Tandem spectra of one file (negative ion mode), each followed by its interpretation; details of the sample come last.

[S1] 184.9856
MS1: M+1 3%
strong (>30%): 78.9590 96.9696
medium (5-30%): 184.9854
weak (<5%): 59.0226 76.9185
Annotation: Likely formula C3H7O7P ([M-H]-, ion C3H6O7P-). Confidence 0.97. It comes off at 685 s. Collision energy 57.
Annotated peaks: m/z 184.9854 precursor | m/z 96.9696 H2O4P- (C3H4O3 lost) | m/z 78.9590 O3P-
Candidates for C3H7O7P [M-H]-, with the chance of each: 3-phosphoglyceric acid, O=C(O)C(O)COP(=O)(O)O, p=0.21 | 2-phosphoglyceric acid, O=C(O)C(CO)OP(=O)(O)O, p=0.11 | none of these, p=0.68

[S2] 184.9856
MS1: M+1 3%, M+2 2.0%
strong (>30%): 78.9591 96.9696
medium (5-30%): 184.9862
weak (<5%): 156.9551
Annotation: Likely formula C3H7O7P ([M-H]-, ion C3H6O7P-). Confidence 0.99. It comes off at 689 s. Collision energy 57.
Annotated peaks: m/z 184.9862 precursor | m/z 96.9696 H2O4P- (C3H4O3 lost) | m/z 78.9591 O3P-
Candidates for C3H7O7P [M-H]-, with the chance of each: 3-phosphoglyceric acid, O=C(O)C(O)COP(=O)(O)O, p=0.30 | 2-phosphoglyceric acid, O=C(O)C(CO)OP(=O)(O)O, p=0.25 | phosphono 2,3-dihydroxypropanoate, O=C(OP(=O)(O)O)C(O)CO, p=0.07 | none of these, p=0.38

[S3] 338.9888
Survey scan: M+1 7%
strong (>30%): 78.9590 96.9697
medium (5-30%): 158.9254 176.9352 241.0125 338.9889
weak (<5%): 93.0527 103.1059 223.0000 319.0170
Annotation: Likely formula C6H14O12P2 ([M-H]-, ion C6H13O12P2-). Likely class: Organooxygen compounds. Confidence 0.98. It comes off at 692 s. Collision energy 57.
Annotated peaks: m/z 338.9889 precursor | m/z 241.0125 C6H10O8P- (H3PO4 lost) | m/z 96.9697 H2O4P- | m/z 78.9590 O3P-
Candidates for C6H14O12P2 [M-H]-, with the chance of each: Fosfructose, O=P(O)(O)OCC1OC(O)(COP(=O)(O)O)C(O)C1O, p=0.30 | 1,6-di-O-phosphono-fructose, O=C(COP(=O)(O)O)C(O)C(O)C(O)COP(=O)(O)O, p=0.14 | Fructose 2,6-bisphosphate, O=P(O)(O)OCC1OC(CO)(OP(=O)(O)O)C(O)C1O, p=0.13 | none of these, p=0.43

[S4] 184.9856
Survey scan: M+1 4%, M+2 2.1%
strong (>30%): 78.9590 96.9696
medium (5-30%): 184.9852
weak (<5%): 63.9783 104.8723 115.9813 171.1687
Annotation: Likely formula C3H7O7P ([M-H]-, ion C3H6O7P-). Confidence 0.96. It comes off at 693 s. Collision energy 57.
Annotated peaks: m/z 184.9852 precursor | m/z 96.9696 H2O4P- (C3H4O3 lost) | m/z 78.9590 O3P-
Candidates for C3H7O7P [M-H]-, with the chance of each: 3-phosphoglyceric acid, O=C(O)C(O)COP(=O)(O)O, p=0.14 | 2-phosphoglyceric acid, O=C(O)C(CO)OP(=O)(O)O, p=0.08 | none of these, p=0.78

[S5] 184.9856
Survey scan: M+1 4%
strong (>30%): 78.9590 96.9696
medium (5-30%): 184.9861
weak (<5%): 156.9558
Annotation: Likely formula C3H7O7P ([M-H]-, ion C3H6O7P-). Confidence 0.99. It comes off at 697 s. Collision energy 57.
Annotated peaks: m/z 184.9861 precursor | m/z 96.9696 H2O4P- (C3H4O3 lost) | m/z 78.9590 O3P-
Candidates for C3H7O7P [M-H]-, with the chance of each: 3-phosphoglyceric acid, O=C(O)C(O)COP(=O)(O)O, p=0.30 | 2-phosphoglyceric acid, O=C(O)C(CO)OP(=O)(O)O, p=0.25 | phosphono 2,3-dihydroxypropanoate, O=C(OP(=O)(O)O)C(O)CO, p=0.07 | none of these, p=0.38

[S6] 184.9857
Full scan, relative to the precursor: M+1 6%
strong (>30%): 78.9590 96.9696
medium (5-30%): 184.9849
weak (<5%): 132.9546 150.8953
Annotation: Likely formula C3H7O7P ([M-H]-, ion C3H6O7P-). Confidence 0.99. It comes off at 701 s. Collision energy 57.
Annotated peaks: m/z 184.9849 precursor | m/z 96.9696 H2O4P- (C3H4O3 lost) | m/z 78.9590 O3P-
Candidates for C3H7O7P [M-H]-, with the chance of each: 3-phosphoglyceric acid, O=C(O)C(O)COP(=O)(O)O, p=0.30 | 2-phosphoglyceric acid, O=C(O)C(CO)OP(=O)(O)O, p=0.15 | none of these, p=0.55

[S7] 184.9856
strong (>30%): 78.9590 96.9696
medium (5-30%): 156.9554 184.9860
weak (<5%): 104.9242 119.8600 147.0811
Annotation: Likely formula C3H7O7P ([M-H]-, ion C3H6O7P-). Confidence 0.99. It comes off at 706 s. Collision energy 57.
Annotated peaks: m/z 184.9860 precursor | m/z 96.9696 H2O4P- (C3H4O3 lost) | m/z 78.9590 O3P-
Candidates for C3H7O7P [M-H]-, with the chance of each: 3-phosphoglyceric acid, O=C(O)C(O)COP(=O)(O)O, p=0.30 | 2-phosphoglyceric acid, O=C(O)C(CO)OP(=O)(O)O, p=0.25 | phosphono 2,3-dihydroxypropanoate, O=C(OP(=O)(O)O)C(O)CO, p=0.07 | none of these, p=0.38

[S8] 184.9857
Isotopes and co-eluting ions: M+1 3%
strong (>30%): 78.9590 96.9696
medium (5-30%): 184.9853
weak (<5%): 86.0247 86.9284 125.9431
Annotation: Likely formula C3H7O7P ([M-H]-, ion C3H6O7P-). Confidence 0.98. It comes off at 710 s. Collision energy 57.
Annotated peaks: m/z 184.9853 precursor | m/z 96.9696 H2O4P- (C3H4O3 lost) | m/z 78.9590 O3P-
Candidates for C3H7O7P [M-H]-, with the chance of each: 3-phosphoglyceric acid, O=C(O)C(O)COP(=O)(O)O, p=0.33 | 2-phosphoglyceric acid, O=C(O)C(CO)OP(=O)(O)O, p=0.23 | (1,2-dihydroxy-3-oxopropyl) dihydrogen phosphate, O=CC(O)C(O)OP(=O)(O)O, p=0.04 | none of these, p=0.40

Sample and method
Source: Homo sapiens; Rickettsia parkeri
Mass spectrometer: Thermo Q Exactive HF hybrid Orbitrap
Preparation in this study: Cells washed in PBS, scraped, extracted in ice-cold methanol with internal lipid standards; HILIC metabolomics and lipidomics on Q Exactive HF, positive and negative mode separately, full MS-ddMS2.
Strain: A549
Treatment: Rickettsia parkeri infection
Time: 4 days
Material: A549 cells
Run details: genotype: Rickettsia parkeri & human
Study: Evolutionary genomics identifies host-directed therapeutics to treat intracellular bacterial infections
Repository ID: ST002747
